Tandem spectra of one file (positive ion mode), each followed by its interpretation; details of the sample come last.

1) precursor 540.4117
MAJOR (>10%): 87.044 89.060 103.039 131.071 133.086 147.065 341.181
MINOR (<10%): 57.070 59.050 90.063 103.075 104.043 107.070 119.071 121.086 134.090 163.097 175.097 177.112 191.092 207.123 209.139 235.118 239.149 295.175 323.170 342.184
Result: Likely formula C27H54O9 ([M+NH4]+, ion C27H58NO9+). Likely class: Carboxylic acids and derivatives. Elutes at 6.3 min.
Fragment ions: 59.050 C3H7O+; 87.044 C4H7O2+; 89.060 C4H9O2+; 103.039 C4H7O3+; 103.075 C5H11O2+; 121.086 C5H13O3+; 131.071 C6H11O3+; 133.086 C6H13O3+; 147.065 C6H11O4+; 175.097 C8H15O4+; 177.112 C8H17O4+; 191.092 C8H15O5+; 207.123 C9H19O5+; 235.118 C10H19O6+; 295.175 C13H27O7+; 341.181 C14H29O9+
Chance of each structure for C27H54O9 [M+NH4]+: CCCCCCCCCCCCCOCCOCCOCCOCCOCCOCCOCC(=O)O 13%; none of these 87%

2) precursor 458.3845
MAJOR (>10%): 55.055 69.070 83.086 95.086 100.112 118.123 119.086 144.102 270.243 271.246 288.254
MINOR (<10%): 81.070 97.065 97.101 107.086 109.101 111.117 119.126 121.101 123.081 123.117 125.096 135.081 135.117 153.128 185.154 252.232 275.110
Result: Likely formula C26H51NO5 ([M+H]+, ion C26H52NO5+). Elutes at 6.3 min.
Fragment ions: 55.055 C4H7+; 69.070 C5H9+; 81.070 C6H9+; 83.086 C6H11+; 95.086 C7H11+; 97.101 C7H13+; 100.112 C6H14N+; 107.086 C8H11+; 109.101 C8H13+; 111.117 C8H15+; 118.123 C6H16NO+; 119.086 C9H11+; 123.081 C8H11O+; 123.117 C9H15+; 125.096 C8H13O+; 135.081 C9H11O+; 135.117 C10H15+; 144.102 C7H14NO2+; 153.128 C10H17O+; 185.154 C11H21O2+; 252.232 C16H30NO+; 270.243 C16H32NO2+; 288.254 C16H34NO3+

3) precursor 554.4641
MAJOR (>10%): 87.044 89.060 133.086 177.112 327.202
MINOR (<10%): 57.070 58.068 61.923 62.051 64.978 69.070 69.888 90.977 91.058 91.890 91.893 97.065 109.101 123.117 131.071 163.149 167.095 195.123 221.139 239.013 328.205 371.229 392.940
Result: Likely formula C29H60O8 ([M+NH4]+, ion C29H64NO8+). Elutes at 6.3 min.
Fragment ions: 87.044 C4H7O2+; 123.117 C9H15+; 195.123 C8H19O5+; 327.202 C14H31O8+
Chance of each structure for C29H60O8 [M+NH4]+: CCCCCCCCCCCCCCCOCCOCCOCCOCCOCCOCCOCCO 24%; CCCCCCCCCCCCCC(C)OCCOCCOCCOCCOCCOCCOCCO (in silico) 6%; none of these 70%

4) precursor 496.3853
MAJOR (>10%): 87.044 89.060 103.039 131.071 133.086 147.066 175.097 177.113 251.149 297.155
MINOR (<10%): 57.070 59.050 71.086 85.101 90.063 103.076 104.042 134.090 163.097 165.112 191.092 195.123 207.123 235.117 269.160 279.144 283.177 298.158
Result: Likely formula C25H50O8 ([M+NH4]+, ion C25H54NO8+). Likely class: Carboxylic acids and derivatives. Elutes at 6.3 min.
Fragment ions: 59.050 C3H7O+; 87.044 C4H7O2+; 89.060 C4H9O2+; 103.039 C4H7O3+; 103.076 C5H11O2+; 131.071 C6H11O3+; 133.086 C6H13O3+; 147.066 C6H11O4+; 163.097 C7H15O4+; 165.112 C7H17O4+; 175.097 C8H15O4+; 177.113 C8H17O4+; 191.092 C8H15O5+; 251.149 C11H23O6+; 269.160 C11H25O7+; 297.155 C12H25O8+
Chance of each structure for C25H50O8 [M+NH4]+: CCCCCCCCCCCCCOCCOCCOCCOCCOCCOCC(=O)O 7%; CCCCCCCCCCCCCOC(=O)COCCOCCOCCOCCOCCO (in silico) 3%; none of these 90%

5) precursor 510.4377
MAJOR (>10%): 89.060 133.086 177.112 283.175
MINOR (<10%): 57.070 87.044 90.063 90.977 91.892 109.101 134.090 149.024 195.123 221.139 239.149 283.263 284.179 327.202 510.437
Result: Likely formula C27H56O7 ([M+NH4]+, ion C27H60NO7+). Elutes at 6.3 min.
Fragment ions: 87.044 C4H7O2+; 283.175 C12H27O7+; 510.437 precursor
Chance of each structure for C27H56O7 [M+NH4]+: CCCCCCCCCCCCCCCOCCOCCOCCOCCOCCOCCO 36%; CCCCCCCCCCCCCC(C)OCCOCCOCCOCCOCCOCCO (in silico) 7%; none of these 57%

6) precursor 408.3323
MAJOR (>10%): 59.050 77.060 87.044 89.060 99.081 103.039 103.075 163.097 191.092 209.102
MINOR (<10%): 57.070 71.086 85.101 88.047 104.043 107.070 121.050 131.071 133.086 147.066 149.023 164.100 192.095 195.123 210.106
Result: Likely formula C21H42O6 ([M+NH4]+, ion C21H46NO6+). Elutes at 6.3 min.
Fragment ions: 57.070 C4H9+; 59.050 C3H7O+; 77.060 C3H9O2+; 87.044 C4H7O2+; 99.081 C6H11O+; 103.039 C4H7O3+; 103.075 C5H11O2+; 107.070 C4H11O3+; 131.071 C6H11O3+; 163.097 C7H15O4+; 191.092 C8H15O5+; 195.123 C8H19O5+; 209.102 C8H17O6+
Chance of each structure for C21H42O6 [M+NH4]+: 2-[2-[2-(2-tridecoxyethoxy)ethoxy]ethoxy]acetic acid, CCCCCCCCCCCCCOCCOCCOCCOCC(=O)O 30%; none of these 70%

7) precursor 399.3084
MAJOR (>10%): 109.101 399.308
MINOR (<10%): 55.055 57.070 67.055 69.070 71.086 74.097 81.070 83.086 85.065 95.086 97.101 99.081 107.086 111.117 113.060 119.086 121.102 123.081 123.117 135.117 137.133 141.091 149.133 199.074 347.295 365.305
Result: Likely formula C21H44O5 ([M+Na]+, ion C21H44NaO5+). Another ion of the same compound would help confirm this. Elutes at 6.4 min.
Fragment ions: 55.055 C4H7+; 57.070 C4H9+; 67.055 C5H7+; 69.070 C5H9+; 71.086 C5H11+; 81.070 C6H9+; 83.086 C6H11+; 85.065 C5H9O+; 95.086 C7H11+; 97.101 C7H13+; 99.081 C6H11O+; 107.086 C8H11+; 109.101 C8H13+; 111.117 C8H15+; 113.060 C6H9O2+; 119.086 C9H11+; 121.102 C9H13+; 123.081 C8H11O+; 123.117 C9H15+; 135.117 C10H15+; 137.133 C10H17+; 141.091 C8H13O2+; 149.133 C11H17+; 399.308 precursor

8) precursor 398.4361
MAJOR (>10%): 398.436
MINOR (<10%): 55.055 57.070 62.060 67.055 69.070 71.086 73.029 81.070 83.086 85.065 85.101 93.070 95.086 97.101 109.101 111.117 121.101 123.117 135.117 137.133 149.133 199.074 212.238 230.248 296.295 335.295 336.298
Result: Ion formula C26H56NO+; adduct and structure open. Elutes at 6.4 min.
Fragment ions: 55.055 C4H7+; 57.070 C4H9+; 62.060 C2H8NO+; 67.055 C5H7+; 69.070 C5H9+; 71.086 C5H11+; 81.070 C6H9+; 83.086 C6H11+; 85.065 C5H9O+; 85.101 C6H13+; 95.086 C7H11+; 97.101 C7H13+; 109.101 C8H13+; 111.117 C8H15+; 123.117 C9H15+; 137.133 C10H17+; 212.238 C14H30N+; 230.248 C14H32NO+; 398.436 precursor

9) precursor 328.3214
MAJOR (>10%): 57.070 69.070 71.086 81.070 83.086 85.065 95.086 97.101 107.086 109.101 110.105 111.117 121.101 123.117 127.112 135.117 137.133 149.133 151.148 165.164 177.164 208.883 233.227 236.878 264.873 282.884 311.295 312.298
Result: Likely formula C20H38O2 ([M+NH4]+, ion C20H42NO2+). Elutes at 6.5 min.
Fragment ions: 57.070 C4H9+; 69.070 C5H9+; 71.086 C5H11+; 81.070 C6H9+; 83.086 C6H11+; 85.065 C5H9O+; 95.086 C7H11+; 97.101 C7H13+; 107.086 C8H11+; 109.101 C8H13+; 111.117 C8H15+; 121.101 C9H13+; 123.117 C9H15+; 127.112 C8H15O+; 135.117 C10H15+; 137.133 C10H17+; 149.133 C11H17+; 151.148 C11H19+; 165.164 C12H21+; 177.164 C13H21+; 233.227 C17H29+ (loss of C3H13NO2); 311.295 C20H39O2+ (loss of NH3)

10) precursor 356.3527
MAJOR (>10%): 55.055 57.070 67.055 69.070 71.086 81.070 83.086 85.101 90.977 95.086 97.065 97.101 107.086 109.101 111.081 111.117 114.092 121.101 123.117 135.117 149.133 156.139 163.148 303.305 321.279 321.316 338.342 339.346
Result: Likely formula C22H45NO2 ([M+H]+, ion C22H46NO2+). Elutes at 6.5 min.
Fragment ions: 55.055 C4H7+; 57.070 C4H9+; 67.055 C5H7+; 69.070 C5H9+; 71.086 C5H11+; 81.070 C6H9+; 83.086 C6H11+; 85.101 C6H13+; 95.086 C7H11+; 97.065 C6H9O+; 97.101 C7H13+; 107.086 C8H11+; 109.101 C8H13+; 111.081 C7H11O+; 111.117 C8H15+; 114.092 C6H12NO+; 121.101 C9H13+; 123.117 C9H15+; 135.117 C10H15+; 149.133 C11H17+; 156.139 C9H18NO+; 163.148 C12H19+; 303.305 C22H39+ (loss of 2 H2O + NH3); 321.316 C22H41O+ (loss of H2O + NH3); 338.342 C22H44NO+ (loss of H2O)

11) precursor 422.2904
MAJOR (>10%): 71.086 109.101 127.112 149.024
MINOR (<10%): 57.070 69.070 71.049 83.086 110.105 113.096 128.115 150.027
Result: Tentative composition C24H40NO5+. Elutes at 6.5 min.
Fragment ions: 57.070 C4H9+; 71.086 C5H11+; 109.101 C8H13+; 113.096 C7H13O+; 127.112 C8H15O+; 149.024 C8H5O3+

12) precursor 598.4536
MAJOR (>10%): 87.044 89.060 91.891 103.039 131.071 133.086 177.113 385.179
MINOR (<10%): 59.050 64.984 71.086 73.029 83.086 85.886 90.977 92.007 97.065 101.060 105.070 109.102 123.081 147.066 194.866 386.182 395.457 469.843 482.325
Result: Likely formula C30H60O10 ([M+NH4]+, ion C30H64NO10+). Elutes at 6.5 min.
Fragment ions: 59.050 C3H7O+; 71.086 C5H11+; 73.029 C3H5O2+; 83.086 C6H11+; 87.044 C4H7O2+; 89.060 C4H9O2+; 97.065 C6H9O+; 101.060 C5H9O2+; 103.039 C4H7O3+; 105.070 C8H9+; 109.102 C8H13+; 123.081 C8H11O+; 131.071 C6H11O3+; 133.086 C6H13O3+; 147.066 C6H11O4+; 177.113 C8H17O4+

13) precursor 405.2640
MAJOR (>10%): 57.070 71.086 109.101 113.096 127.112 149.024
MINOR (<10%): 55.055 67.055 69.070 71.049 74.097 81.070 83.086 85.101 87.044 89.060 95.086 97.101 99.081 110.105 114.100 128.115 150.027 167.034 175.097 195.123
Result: Likely formula C24H36O5 ([M+H]+, ion C24H37O5+). Likely class: Benzene and substituted derivatives. Elutes at 6.5 min.
Fragment ions: 57.070 C4H9+; 69.070 C5H9+; 71.086 C5H11+; 83.086 C6H11+; 85.101 C6H13+; 87.044 C4H7O2+; 95.086 C7H11+; 99.081 C6H11O+; 109.101 C8H13+; 113.096 C7H13O+; 127.112 C8H15O+; 149.024 C8H5O3+; 167.034 C8H7O4+; 175.097 C8H15O4+; 195.123 C8H19O5+

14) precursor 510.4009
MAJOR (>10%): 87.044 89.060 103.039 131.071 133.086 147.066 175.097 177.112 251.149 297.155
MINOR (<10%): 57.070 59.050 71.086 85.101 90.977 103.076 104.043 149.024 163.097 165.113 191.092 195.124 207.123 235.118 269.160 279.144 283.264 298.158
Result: Likely formula C26H52O8 ([M+NH4]+, ion C26H56NO8+). Elutes at 6.6 min.
Fragment ions: 59.050 C3H7O+; 87.044 C4H7O2+; 89.060 C4H9O2+; 103.039 C4H7O3+; 103.076 C5H11O2+; 131.071 C6H11O3+; 133.086 C6H13O3+; 147.066 C6H11O4+; 163.097 C7H15O4+; 175.097 C8H15O4+; 177.112 C8H17O4+; 191.092 C8H15O5+; 251.149 C11H23O6+; 269.160 C11H25O7+; 279.144 C12H23O7+; 297.155 C12H25O8+
Chance of each structure for C26H52O8 [M+NH4]+: CCCCCCCCCCCCCCOCCOCCOCCOCCOCCOCC(=O)O 13%; none of these 87%

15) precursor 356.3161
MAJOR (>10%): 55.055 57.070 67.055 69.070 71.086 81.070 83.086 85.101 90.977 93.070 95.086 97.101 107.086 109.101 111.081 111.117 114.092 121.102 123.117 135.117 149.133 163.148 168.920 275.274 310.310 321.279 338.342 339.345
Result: Ion formula C21H42NO3+; adduct and structure open. Elutes at 6.6 min.
Fragment ions: 55.055 C4H7+; 57.070 C4H9+; 67.055 C5H7+; 69.070 C5H9+; 71.086 C5H11+; 81.070 C6H9+; 83.086 C6H11+; 85.101 C6H13+; 93.070 C7H9+; 95.086 C7H11+; 97.101 C7H13+; 107.086 C8H11+; 109.101 C8H13+; 111.081 C7H11O+; 111.117 C8H15+; 114.092 C6H12NO+; 121.102 C9H13+; 123.117 C9H15+; 135.117 C10H15+; 149.133 C11H17+; 163.148 C12H19+; 275.274 C20H35+ (loss of CH7NO3); 310.310 C20H40NO+ (loss of CH2O2); 321.279 C21H37O2+ (loss of H2O + NH3)

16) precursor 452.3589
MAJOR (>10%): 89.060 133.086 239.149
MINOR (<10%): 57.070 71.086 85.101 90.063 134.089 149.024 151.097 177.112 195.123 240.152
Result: Likely formula C23H46O7 ([M+NH4]+, ion C23H50NO7+). Elutes at 6.6 min.
Fragment ions: 71.086 C5H11+; 89.060 C4H9O2+; 133.086 C6H13O3+; 151.097 C6H15O4+; 177.112 C8H17O4+; 239.149 C10H23O6+

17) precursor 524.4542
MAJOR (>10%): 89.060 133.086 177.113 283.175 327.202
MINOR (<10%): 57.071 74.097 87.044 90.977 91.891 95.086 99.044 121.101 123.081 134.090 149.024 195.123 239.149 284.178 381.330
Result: Likely formula C28H58O7 ([M+NH4]+, ion C28H62NO7+). Elutes at 6.6 min.
Fragment ions: 87.044 C4H7O2+; 195.123 C8H19O5+; 239.149 C10H23O6+; 283.175 C12H27O7+
Chance of each structure for C28H58O7 [M+NH4]+: CCCCCCCCCCCCCCCCOCCOCCOCCOCCOCCOCCO 45%; CCCCCCCCCCCCCCC(C)OCCOCCOCCOCCOCCOCCO (in silico) 4%; none of these 51%

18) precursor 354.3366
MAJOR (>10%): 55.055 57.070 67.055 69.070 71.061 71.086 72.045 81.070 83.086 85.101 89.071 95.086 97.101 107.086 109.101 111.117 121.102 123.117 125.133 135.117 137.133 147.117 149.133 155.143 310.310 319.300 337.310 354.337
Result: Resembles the [M+H]+ spectrum of FA 22:1 amide (m/z 338.3417); the precursor differs by +O. 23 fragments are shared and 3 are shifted. Ion C22H44NO2+, neutral C22H43NO2. The formula is firmer than the structure. Elutes at 6.6 min.
Fragment ions: 55.055 C4H7+; 57.070 C4H9+; 67.055 C5H7+; 69.070 C5H9+; 71.086 C5H11+; 81.070 C6H9+; 83.086 C6H11+; 85.101 C6H13+; 95.086 C7H11+; 97.101 C7H13+; 107.086 C8H11+; 109.101 C8H13+; 111.117 C8H15+; 121.102 C9H13+; 123.117 C9H15+; 125.133 C9H17+; 135.117 C10H15+; 137.133 C10H17+; 149.133 C11H17+; 319.300 C22H39O+ (loss of H2O + NH3); 337.310 C22H41O2+ (loss of NH3); 354.337 precursor

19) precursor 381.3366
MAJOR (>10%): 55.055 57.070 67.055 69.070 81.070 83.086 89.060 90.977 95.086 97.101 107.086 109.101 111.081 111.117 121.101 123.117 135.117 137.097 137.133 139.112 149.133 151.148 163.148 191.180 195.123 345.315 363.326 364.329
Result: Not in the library, but it fragments like FA 22:1 offset by +42.0106 = +C2H2O. (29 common, 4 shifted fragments) Formula C24H44O3, [M+H]+. The formula is firmer than the structure. Elutes at 6.7 min.
Fragment ions: 55.055 C4H7+; 57.070 C4H9+; 67.055 C5H7+; 69.070 C5H9+; 81.070 C6H9+; 83.086 C6H11+; 95.086 C7H11+; 97.101 C7H13+; 107.086 C8H11+; 109.101 C8H13+; 111.081 C7H11O+; 111.117 C8H15+; 121.101 C9H13+; 123.117 C9H15+; 135.117 C10H15+; 137.097 C9H13O+; 137.133 C10H17+; 139.112 C9H15O+; 149.133 C11H17+; 151.148 C11H19+; 163.148 C12H19+; 191.180 C14H23+; 345.315 C24H41O+ (loss of 2 H2O); 363.326 C24H43O2+ (loss of H2O)

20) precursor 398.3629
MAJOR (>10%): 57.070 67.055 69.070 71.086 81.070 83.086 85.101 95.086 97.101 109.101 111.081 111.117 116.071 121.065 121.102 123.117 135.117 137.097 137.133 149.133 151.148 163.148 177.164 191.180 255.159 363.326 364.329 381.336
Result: Likely formula C24H44O3 ([M+NH4]+, ion C24H48NO3+). Elutes at 6.7 min.
Fragment ions: 57.070 C4H9+; 67.055 C5H7+; 69.070 C5H9+; 71.086 C5H11+; 81.070 C6H9+; 83.086 C6H11+; 85.101 C6H13+; 95.086 C7H11+; 97.101 C7H13+; 109.101 C8H13+; 111.081 C7H11O+; 111.117 C8H15+; 121.065 C8H9O+; 121.102 C9H13+; 123.117 C9H15+; 135.117 C10H15+; 137.097 C9H13O+; 137.133 C10H17+; 149.133 C11H17+; 151.148 C11H19+; 163.148 C12H19+; 177.164 C13H21+; 191.180 C14H23+; 363.326 C24H43O2+ (loss of H2O + NH3); 381.336 C24H45O3+ (loss of NH3)

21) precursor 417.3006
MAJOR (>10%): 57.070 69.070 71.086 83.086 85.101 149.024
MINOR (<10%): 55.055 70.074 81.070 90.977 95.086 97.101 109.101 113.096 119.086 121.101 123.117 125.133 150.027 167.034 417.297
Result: Tentative composition C26H41O4+. Elutes at 6.7 min.
Fragment ions: 57.070 C4H9+; 69.070 C5H9+; 71.086 C5H11+; 81.070 C6H9+; 83.086 C6H11+; 85.101 C6H13+; 95.086 C7H11+; 109.101 C8H13+; 125.133 C9H17+; 149.024 C8H5O3+; 167.034 C8H7O4+; 417.297 precursor

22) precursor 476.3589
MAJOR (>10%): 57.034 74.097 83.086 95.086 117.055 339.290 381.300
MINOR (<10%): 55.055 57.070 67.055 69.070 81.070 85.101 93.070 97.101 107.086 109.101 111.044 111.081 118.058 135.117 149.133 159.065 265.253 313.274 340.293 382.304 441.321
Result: Ion formula C25H50NO7+; adduct and structure open. Elutes at 6.7 min.
Fragment ions: 57.034 C3H5O+; 57.070 C4H9+; 67.055 C5H7+; 69.070 C5H9+; 81.070 C6H9+; 83.086 C6H11+; 93.070 C7H9+; 95.086 C7H11+; 97.101 C7H13+; 109.101 C8H13+; 111.044 C6H7O2+; 117.055 C5H9O3+; 159.065 C7H11O4+; 265.253 C18H33O+; 313.274 C19H37O3+; 339.290 C21H39O3+; 381.300 C23H41O4+ (loss of C2H9NO3); 441.321 C25H45O6+ (loss of H2O + NH3)

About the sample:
Mass spectrometer: Q Exactive
Run details: run type: blank
Dataset: U19 T1000 Serum Untargeted Metabolomics
